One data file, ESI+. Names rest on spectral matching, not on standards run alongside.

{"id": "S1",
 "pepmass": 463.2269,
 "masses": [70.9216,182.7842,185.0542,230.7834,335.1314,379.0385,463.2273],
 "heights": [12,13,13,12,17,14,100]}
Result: Unknown. tR 10.3 min. Energy setting: 35.

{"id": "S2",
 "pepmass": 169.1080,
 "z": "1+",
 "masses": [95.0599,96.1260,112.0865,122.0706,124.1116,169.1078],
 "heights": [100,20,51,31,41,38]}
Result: Likely formula C7H12N4O ([M+H]+, ion C7H13N4O+). Class: Carboxylic acids and derivatives. Estimated probability 0.98. tR 11.4 min. Energy setting: 35.
Peaks: 95.0599 = C5H7N2+ loss of C2H6N2O | 112.0865 = C5H10N3+ loss of C2H3NO | 122.0706 = C6H8N3+ loss of CH5NO | 169.1078 = C7H13N4O+ (precursor)
Possible structures for C7H12N4O [M+H]+ (probability): 46% 2-amino-N-[2-(1H-imidazol-5-yl)ethyl]acetamide, NCC(=O)NCCc1cnc[nH]1 | 54% something else

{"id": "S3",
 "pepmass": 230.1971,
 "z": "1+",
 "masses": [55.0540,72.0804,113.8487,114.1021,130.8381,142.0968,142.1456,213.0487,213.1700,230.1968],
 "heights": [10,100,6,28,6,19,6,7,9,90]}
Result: Likely formula C10H23N5O ([M+H]+, ion C10H24N5O+). Class: Carboxylic acids and derivatives. Estimated probability 0.98. tR 10.2 min. Energy setting: 35.
Peaks: 55.0540 = C4H7+ | 72.0804 = C4H10N+ | 114.1021 = C5H12N3+ | 142.0968 = C6H12N3O+ loss of C4H12N2 | 213.1700 = C10H21N4O+ loss of NH3 | 230.1968 = C10H24N5O+ (precursor)
Possible structures for C10H23N5O [M+H]+ (probability): 15% CC(C)C(N)C(=O)NCCCCNC(=N)N (in silico) | 4% CC(C)C(NC(=O)C(N)CCCN)C(=N)N | 3% N=C(NCCCCN)NCCCCNC=O (in silico) | 78% something else

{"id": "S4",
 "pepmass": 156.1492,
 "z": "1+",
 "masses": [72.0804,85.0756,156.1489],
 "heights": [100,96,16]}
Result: Likely formula C8H17N3 ([M+H]+, ion C8H18N3+). Estimated probability 0.92. tR 10.4 min. Energy setting: 35.
Peaks: 72.0804 = C4H10N+ loss of C4H8N2 | 85.0756 = C4H9N2+ loss of C4H9N | 156.1489 = C8H18N3+ (precursor)

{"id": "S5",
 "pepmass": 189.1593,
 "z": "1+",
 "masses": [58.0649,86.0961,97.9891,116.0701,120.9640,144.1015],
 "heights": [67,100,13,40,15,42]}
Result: The ion is C9H21N2O2+. Estimated probability 1.00. tR 10.8 min. Energy setting: 35.
Peaks: 58.0649 = C3H8N+ | 86.0961 = C5H12N+ | 116.0701 = C5H10NO2+ loss of C4H11N | 144.1015 = C7H14NO2+ loss of C2H7N

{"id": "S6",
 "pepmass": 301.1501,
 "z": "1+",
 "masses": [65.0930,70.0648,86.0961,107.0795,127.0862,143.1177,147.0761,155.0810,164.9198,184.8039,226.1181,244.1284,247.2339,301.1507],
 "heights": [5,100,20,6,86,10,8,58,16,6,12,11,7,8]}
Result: Likely formula C12H20N4O5 ([M+H]+, ion C12H21N4O5+). Class: Polypeptides. Estimated probability 0.96. tR 10.1 min. Energy setting: 35.
Peaks: 70.0648 = C4H8N+ | 86.0961 = C5H12N+ | 127.0862 = C6H11N2O+ | 143.1177 = C7H15N2O+ | 147.0761 = C5H11N2O3+ | 155.0810 = C7H11N2O2+ | 226.1181 = C10H16N3O3+ loss of C2H5NO2 | 244.1284 = C10H18N3O4+ loss of C2H3NO | 301.1507 = C12H21N4O5+ (precursor)
Possible structures for C12H20N4O5 [M+H]+ (probability): 14% CC(NC(=O)C1CCCN1C(=O)CN)C(=O)NCC(=O)O (in silico) | 86% something else

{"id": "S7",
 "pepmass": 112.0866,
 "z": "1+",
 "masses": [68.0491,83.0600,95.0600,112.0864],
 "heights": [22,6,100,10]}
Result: The ion is C5H10N3+. Class: Organonitrogen compounds. Estimated probability 1.00. tR 10.8 min. Energy setting: 35.
Peaks: 68.0491 = C4H6N+ loss of CH4N2 | 83.0600 = C4H7N2+ loss of CH3N | 95.0600 = C5H7N2+ loss of NH3 | 112.0864 = C5H10N3+ (precursor)

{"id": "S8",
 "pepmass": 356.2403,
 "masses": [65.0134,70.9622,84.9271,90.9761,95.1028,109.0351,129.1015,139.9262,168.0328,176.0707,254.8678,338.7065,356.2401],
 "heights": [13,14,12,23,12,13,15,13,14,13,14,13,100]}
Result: No confident match or formula. tR 10.8 min. Energy setting: 35.

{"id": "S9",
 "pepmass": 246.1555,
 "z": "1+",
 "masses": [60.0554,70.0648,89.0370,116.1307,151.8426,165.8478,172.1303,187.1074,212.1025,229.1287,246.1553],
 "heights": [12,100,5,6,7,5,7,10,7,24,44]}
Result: Likely formula C9H19N5O3 ([M+H]+, ion C9H20N5O3+). Class: Carboxylic acids and derivatives. Estimated probability 0.96. tR 10.5 min. Energy setting: 35.
Peaks: 70.0648 = C4H8N+ | 187.1074 = C8H15N2O3+ loss of CH5N3 | 229.1287 = C9H17N4O3+ loss of NH3 | 246.1553 = C9H20N5O3+ (precursor)
Possible structures for C9H19N5O3 [M+H]+ (probability): 10% Arginylalanine, CC(NC(=O)C(N)CCCNC(=N)N)C(=O)O | 90% something else

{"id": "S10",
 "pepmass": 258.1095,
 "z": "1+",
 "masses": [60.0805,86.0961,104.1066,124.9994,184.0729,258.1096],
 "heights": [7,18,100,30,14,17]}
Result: Putatively Glycero-3-phosphocholine (C8H21NO6P, [M]+): OCC(O)COP(=O)(O)OCC[N+](C)(C)C. Compound class: Lipids and lipid-like molecules / Glycerophospholipids. tR 10.7 min. Energy setting: 35.
Peaks: 60.0805 = C3H10N+ | 86.0961 = C5H12N+ | 104.1066 = C5H14NO+ | 124.9994 = C2H6O4P+ | 184.0729 = C5H15NO4P+ loss of C3H6O2 | 258.1096 = C8H21NO6P+ (precursor)

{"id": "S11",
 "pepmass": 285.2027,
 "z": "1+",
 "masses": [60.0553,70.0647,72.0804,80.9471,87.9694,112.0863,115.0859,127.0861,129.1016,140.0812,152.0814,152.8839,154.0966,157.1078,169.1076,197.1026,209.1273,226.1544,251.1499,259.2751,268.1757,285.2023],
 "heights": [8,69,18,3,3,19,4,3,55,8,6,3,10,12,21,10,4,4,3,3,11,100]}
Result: Likely formula C12H24N6O2 ([M+H]+, ion C12H25N6O2+). Class: Carboxylic acids and derivatives. Estimated probability 0.99. tR 10.7 min. Energy setting: 35.
Peaks: 70.0647 = C4H8N+ | 72.0804 = C4H10N+ | 112.0863 = C5H10N3+ | 115.0859 = C5H11N2O+ | 127.0861 = C6H11N2O+ | 129.1016 = C6H13N2O+ | 140.0812 = C6H10N3O+ | 152.0814 = C7H10N3O+ | 154.0966 = C7H12N3O+ | 157.1078 = C6H13N4O+ | 169.1076 = C7H13N4O+ | 197.1026 = C8H13N4O2+ loss of C4H12N2 | 226.1544 = C11H20N3O2+ loss of CH5N3 | 268.1757 = C12H22N5O2+ loss of NH3 | 285.2023 = C12H25N6O2+ (precursor)
Possible structures for C12H24N6O2 [M+H]+ (probability): 22% NC(N)=NCCCC(N)C(=O)NCC(=O)N1CCCC1 (in silico) | 78% something else

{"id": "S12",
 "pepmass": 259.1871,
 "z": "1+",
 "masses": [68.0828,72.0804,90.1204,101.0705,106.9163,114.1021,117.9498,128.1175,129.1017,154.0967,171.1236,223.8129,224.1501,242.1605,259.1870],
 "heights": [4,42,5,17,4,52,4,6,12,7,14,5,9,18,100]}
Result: Likely formula C10H22N6O2 ([M+H]+, ion C10H23N6O2+). Class: Carboxylic acids and derivatives. Estimated probability 0.98. tR 11.2 min. Energy setting: 35.
Peaks: 72.0804 = C4H10N+ | 101.0705 = C4H9N2O+ | 114.1021 = C5H12N3+ | 128.1175 = C6H14N3+ | 129.1017 = C6H13N2O+ | 154.0967 = C7H12N3O+ | 171.1236 = C7H15N4O+ loss of C3H8N2O | 224.1501 = C10H18N5O+ loss of H2O + NH3 | 242.1605 = C10H20N5O2+ loss of NH3 | 259.1870 = C10H23N6O2+ (precursor)
Possible structures for C10H22N6O2 [M+H]+ (probability): 19% CC(N)C(=O)NCC(=O)NCCCCN=C(N)N (in silico) | 81% something else

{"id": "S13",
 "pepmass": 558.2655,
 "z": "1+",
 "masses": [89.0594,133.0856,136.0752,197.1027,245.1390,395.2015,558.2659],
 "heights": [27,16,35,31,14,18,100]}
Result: Likely formula C26H35N7O7 ([M+H]+, ion C26H36N7O7+). Class: Polypeptides. Estimated probability 0.94. tR 10.8 min. Energy setting: 35.
Peaks: 136.0752 = C8H10NO+ | 197.1027 = C8H13N4O2+ | 245.1390 = C13H17N4O+ | 395.2015 = C17H27N6O5+ | 558.2659 = C26H36N7O7+ (precursor)

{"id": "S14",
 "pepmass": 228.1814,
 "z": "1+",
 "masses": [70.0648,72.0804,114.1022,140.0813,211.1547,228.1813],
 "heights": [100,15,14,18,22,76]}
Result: Likely formula C10H21N5O ([M+H]+, ion C10H22N5O+). Class: Carboxylic acids and derivatives. Estimated probability 0.98. tR 10.3 min. Energy setting: 35.
Peaks: 70.0648 = C4H8N+ | 72.0804 = C4H10N+ | 114.1022 = C5H12N3+ | 140.0813 = C6H10N3O+ loss of C4H12N2 | 211.1547 = C10H19N4O+ loss of NH3 | 228.1813 = C10H22N5O+ (precursor)
Possible structures for C10H21N5O [M+H]+ (probability): 16% N=C(N)NCCCCNC(=O)C1CCCN1 (in silico) | 84% something else

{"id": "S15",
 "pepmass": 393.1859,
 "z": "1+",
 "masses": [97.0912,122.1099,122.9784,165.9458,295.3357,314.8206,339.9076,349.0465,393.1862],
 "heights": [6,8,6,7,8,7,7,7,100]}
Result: Not annotated. tR 10.2 min. Energy setting: 35.

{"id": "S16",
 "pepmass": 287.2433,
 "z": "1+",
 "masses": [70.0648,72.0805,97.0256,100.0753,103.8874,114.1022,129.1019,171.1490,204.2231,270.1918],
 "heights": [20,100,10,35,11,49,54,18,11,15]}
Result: Likely formula C14H30N4O2 ([M+H]+, ion C14H31N4O2+). Estimated probability 0.90. tR 10.4 min. Energy setting: 35.
Peaks: 70.0648 = C4H8N+ | 72.0805 = C4H10N+ | 100.0753 = C5H10NO+ | 114.1022 = C5H12N3+ | 129.1019 = C6H13N2O+ | 171.1490 = C9H19N2O+
Possible structures for C14H30N4O2 [M+H]+ (probability): 41% N1,N12-Diacetylspermine, CC(=O)NCCCNCCCCNCCCNC(C)=O | 4% CC(=O)N(CCCN)CCCCN(CCCN)C(C)=O | 55% something else

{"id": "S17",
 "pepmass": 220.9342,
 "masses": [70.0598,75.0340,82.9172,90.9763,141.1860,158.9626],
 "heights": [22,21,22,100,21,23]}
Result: No confident match or formula. tR 10.5 min. Energy setting: 35.

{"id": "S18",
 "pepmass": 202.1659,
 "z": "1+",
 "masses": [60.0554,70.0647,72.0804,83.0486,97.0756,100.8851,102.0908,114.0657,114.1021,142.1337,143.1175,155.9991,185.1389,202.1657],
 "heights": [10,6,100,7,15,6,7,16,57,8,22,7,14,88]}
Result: Likely formula C8H19N5O ([M+H]+, ion C8H20N5O+). Class: Carboxylic acids and derivatives. Estimated probability 0.95. tR 10.9 min. Energy setting: 35.
Peaks: 70.0647 = C4H8N+ | 72.0804 = C4H10N+ | 83.0486 = C5H7O+ | 97.0756 = C5H9N2+ | 102.0908 = C5H12NO+ | 114.0657 = C4H8N3O+ loss of C4H12N2 | 114.1021 = C5H12N3+ loss of C3H8N2O | 142.1337 = C7H16N3+ loss of CH4N2O | 143.1175 = C7H15N2O+ loss of CH5N3 | 185.1389 = C8H17N4O+ loss of NH3 | 202.1657 = C8H20N5O+ (precursor)
Possible structures for C8H19N5O [M+H]+ (probability): 6% N=C(N)NCCCCNC(=O)CCN (in silico) | 4% 2-amino-N-[4-(diaminomethylideneamino)butyl]propanamide, CC(N)C(=O)NCCCCN=C(N)N (in silico) | 4% CNCC(=O)NCCCCNC(=N)N (in silico) | 86% something else

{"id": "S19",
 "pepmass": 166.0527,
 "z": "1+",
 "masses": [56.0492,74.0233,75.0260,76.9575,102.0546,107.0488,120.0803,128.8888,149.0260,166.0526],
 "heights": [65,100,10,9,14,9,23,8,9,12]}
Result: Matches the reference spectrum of Methionine sulfoxide. Formula C5H11NO3S, ion [M+H]+, structure CS(=O)CCC(N)C(=O)O. Belongs to Organic acids and derivatives / Carboxylic acids and derivatives. tR 10.7 min. Energy setting: 35.
Peaks: 56.0492 = C3H6N+ | 74.0233 = C2H4NO2+ loss of C3H8OS | 102.0546 = C4H8NO2+ (piece *CCC(N)C(=O)O) | 149.0260 = C5H9O3S+ loss of NH3 | 166.0526 = C5H12NO3S+ (precursor)

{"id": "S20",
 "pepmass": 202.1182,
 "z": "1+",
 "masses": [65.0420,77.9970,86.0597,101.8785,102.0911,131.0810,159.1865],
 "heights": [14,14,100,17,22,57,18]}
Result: The ion is C8H16N3O3+. Class: Carboxylic acids and derivatives. Estimated probability 0.96. tR 10.2 min. Energy setting: 35.
Peaks: 77.9970 = C4NO+ | 86.0597 = C4H8NO+ | 102.0911 = C5H12NO+ | 131.0810 = C5H11N2O2+ loss of C3H5NO

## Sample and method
Organism or sample type: Homo sapiens
MS platform: Obitrap ID-X Tribrid
Study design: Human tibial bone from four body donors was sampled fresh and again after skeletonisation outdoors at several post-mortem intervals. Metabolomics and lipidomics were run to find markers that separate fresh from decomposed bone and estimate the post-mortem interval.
Decomposition stage: Fresh
Clinical group: deceased body donor
Material: tibial bone
Time: 2-10 days (fresh, pre-placement)
Method: HILIC, positive ESI, metabolomics
Project: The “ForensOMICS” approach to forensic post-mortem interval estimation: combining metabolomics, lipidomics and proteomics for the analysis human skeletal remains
